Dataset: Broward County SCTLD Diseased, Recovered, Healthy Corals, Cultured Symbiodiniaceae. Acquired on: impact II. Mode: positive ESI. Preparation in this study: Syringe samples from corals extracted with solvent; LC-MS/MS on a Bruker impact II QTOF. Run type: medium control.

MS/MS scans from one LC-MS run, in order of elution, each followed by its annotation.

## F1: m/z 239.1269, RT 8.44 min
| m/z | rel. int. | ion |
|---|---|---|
| 105.033 | 100 | C7H5O+ |
| 163.075 | 62 | C10H11O2+ loss of C3H8O2 |
| 77.038 | 11 | C6H5+ |
What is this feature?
C13H19O4+; most likely C13H18O4 as [M+H]+. No structure assigned. Confidence 0.91.
Candidates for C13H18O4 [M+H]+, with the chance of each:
- 2-(2-hydroxypropoxy)propyl benzoate, CC(O)COC(C)COC(=O)c1ccccc1 0.22
- 1-(2-hydroxypropoxy)propan-2-yl benzoate, CC(O)COCC(C)OC(=O)c1ccccc1 0.11
- 2-(1-hydroxypropan-2-yloxy)propyl benzoate, CC(CO)OC(C)COC(=O)c1ccccc1 0.11
- other 0.56

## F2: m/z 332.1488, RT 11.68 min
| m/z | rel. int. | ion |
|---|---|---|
| 149.060 | 100 | C9H9O2+ |
| 105.033 | 35 | C7H5O+ |
| 223.064 | 15 |  |
| 225.043 | 11 |  |
| 269.268 | 3 |  |
What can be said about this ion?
Composition C18H22NO5+; not identified further. Confidence 0.93.

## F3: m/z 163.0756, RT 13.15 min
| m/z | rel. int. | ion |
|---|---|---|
| 105.033 | 100 | C7H5O+ loss of C3H6O |
| 77.038 | 32 | C6H5+ loss of C4H6O2 |
| 163.076 | 26 | C10H11O2+ precursor |
Identity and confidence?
C10H11O2+; most likely C10H10O2 as [M+H]+. No structure assigned. Confidence 0.91.
Candidates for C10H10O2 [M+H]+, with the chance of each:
- [6-(2-methoxyethenyl)cyclohexa-2,4-dien-1-ylidene]methanone, COC=CC1C=CC=CC1=C=O 0.30
- 1-(7-methoxycyclohepta-1,3,4,6-tetraen-1-yl)ethanone, COC1=CC=C=CC=C1C(C)=O 0.17
- Benzoylacetone, CC(=O)CC(=O)c1ccccc1 0.16
- CC(O)=CC(=O)c1ccccc1 0.05
- other 0.32

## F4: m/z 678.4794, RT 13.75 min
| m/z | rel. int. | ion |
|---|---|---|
| 678.477 | 100 | C35H68NO11+ precursor |
| 89.060 | 36 | C4H9O2+ |
| 247.205 | 23 | C17H27O+ |
| 133.086 | 22 | C6H13O3+ |
| 661.449 | 14 | C35H65O11+ loss of NH3 |
| 85.101 | 7 | C6H13+ |
| 165.090 | 5 | C10H13O2+ |
What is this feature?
C35H68NO11+; most likely C35H64O11 as [M+NH4]+. No structure assigned. Confidence 0.98.
Candidates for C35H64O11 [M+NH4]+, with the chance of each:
- CCCCCCCCCc1ccc(OCCOCCOCCOCCOCCOCCOCCOCCOCCOCCO)cc1 0.49
- CCCCCCCCCc1ccccc1OCCOCCOCCOCCOCCOCCOCCOCCOCCOCCO 0.04
- CC(C)C(C)CC(C)(C)c1ccc(OCCOCCOCCOCCOCCOCCOCCOCCOCCOCCO)cc1 0.03
- other 0.44

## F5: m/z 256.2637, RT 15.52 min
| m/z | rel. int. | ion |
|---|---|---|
| 256.263 | 100 | C16H34NO+ precursor |
| 88.076 | 11 | C4H10NO+ |
| 102.091 | 7 | C5H12NO+ |
| 74.060 | 3 | C3H8NO+ |
| 116.107 | 2 | C6H14NO+ |
| 83.085 | 1 | C6H11+ |
| 97.101 | 1 | C7H13+ |
| 69.070 | 1 | C5H9+ |
| 85.101 | 1 | C6H13+ |
| 95.086 | 1 | C7H11+ |
Best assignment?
Tentative: Palmitamide (C16H33NO, [M+H]+), CCCCCCCCCCCCCCCC(N)=O, or a close isomer. Branching and double-bond position are not determined by this spectrum.

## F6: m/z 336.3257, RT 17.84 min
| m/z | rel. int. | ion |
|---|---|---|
| 319.299 | 100 | C22H39O+ loss of NH3 |
| 336.325 | 91 | C22H42NO+ precursor |
| 95.085 | 83 | C7H11+ |
| 81.069 | 62 | C6H9+ |
| 83.085 | 47 | C6H11+ |
| 109.101 | 47 | C8H13+ |
| 97.101 | 38 | C7H13+ |
| 301.289 | 27 | C22H37+ loss of H2O + NH3 |
| 69.070 | 26 | C5H9+ |
| 123.116 | 19 | C9H15+ |
| 121.101 | 18 | C9H13+ |
| 114.091 | 17 | C6H12NO+ |
| 100.076 | 16 | C5H10NO+ |
| 135.116 | 15 | C10H15+ |
| 128.106 | 11 | C7H14NO+ |
| 137.132 | 10 | C10H17+ |
| 86.059 | 10 | C4H8NO+ |
| 111.080 | 9 | C7H11O+ |
| 149.132 | 9 | C11H17+ |
| 142.123 | 9 | C8H16NO+ |
| 240.232 | 9 | C15H30NO+ loss of C7H12 |
| 184.168 | 8 | C11H22NO+ |
| 198.185 | 8 | C12H24NO+ |
| 254.249 | 7 | C16H32NO+ loss of C6H10 |
| 156.137 | 7 | C9H18NO+ |
| 170.154 | 7 | C10H20NO+ |
| 212.200 | 6 | C13H26NO+ |
| 226.216 | 6 | C14H28NO+ |
| 151.149 | 5 | C11H19+ |
What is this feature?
C22H42NO+; most likely C22H41NO as [M+H]+. No structure assigned. Confidence 0.90.

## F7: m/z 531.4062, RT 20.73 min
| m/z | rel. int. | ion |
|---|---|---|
| 105.000 | 100 | C3H5O2S+ |
| 531.407 | 31 | C30H59O5S+ precursor |
| 345.210 | 14 | C18H33O4S+ |
| 73.028 | 12 | C3H5O2+ |
| 273.188 | 11 | C15H29O2S+ |
| 85.101 | 11 | C6H13+ |
| 123.011 | 9 | C3H7O3S+ |
| 291.199 | 9 | C15H31O3S+ |
| 97.101 | 4 | C7H13+ |
| 111.117 | 4 | C8H15+ |
| 169.195 | 4 |  |
Best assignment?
C30H59O5S+; most likely C30H58O5S as [M+H]+. No structure assigned. Confidence 0.99.
Candidates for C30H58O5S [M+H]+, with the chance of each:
- Didodecyl 3,3'-sulphinylbispropionate, CCCCCCCCCCCCOC(=O)CC[S+]([O-])CCC(=O)OCCCCCCCCCCCC 0.44
- CCCCCCCCCCCCOC(=O)CCSCCC(=O)OCCCCCCC(O)CCCCC 0.04
- CCCCCCCCCCCCOC(=O)CCSCC(O)C(=O)OCCCCCCCCCCCC 0.03
- CCCCCCCCCCCCOC(=O)CCSCCC(=O)OCCCCCCCCCCCCO (in silico) 0.03
- other 0.46
